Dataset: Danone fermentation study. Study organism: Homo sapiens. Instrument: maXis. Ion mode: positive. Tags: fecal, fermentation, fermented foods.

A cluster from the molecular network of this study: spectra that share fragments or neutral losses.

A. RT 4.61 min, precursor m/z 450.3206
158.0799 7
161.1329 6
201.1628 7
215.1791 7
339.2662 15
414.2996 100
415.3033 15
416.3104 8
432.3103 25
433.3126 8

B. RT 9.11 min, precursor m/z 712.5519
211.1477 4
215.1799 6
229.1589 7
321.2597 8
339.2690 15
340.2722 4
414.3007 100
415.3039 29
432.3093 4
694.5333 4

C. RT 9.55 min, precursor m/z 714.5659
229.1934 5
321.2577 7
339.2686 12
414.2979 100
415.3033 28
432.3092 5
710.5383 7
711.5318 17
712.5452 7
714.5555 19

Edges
A to B: +262.2313, +C18H30O
A to C: +264.2453, +C18H32O

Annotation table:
A: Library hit: Glycoursodeoxycholic acid; C26H43NO5; [M+H]+; C1CC(C(C)CCC(=O)NCC(=O)O)C2(C)CCC3C(C(O)CC4CC(O)CCC43C)C12.
B: Ion C44H74NO6+, likely [M+H]+ of C44H73NO6; structure open. Class: Steroids and steroid derivatives.
C: The ion is C44H76NO6+. Class: Steroids and steroid derivatives.
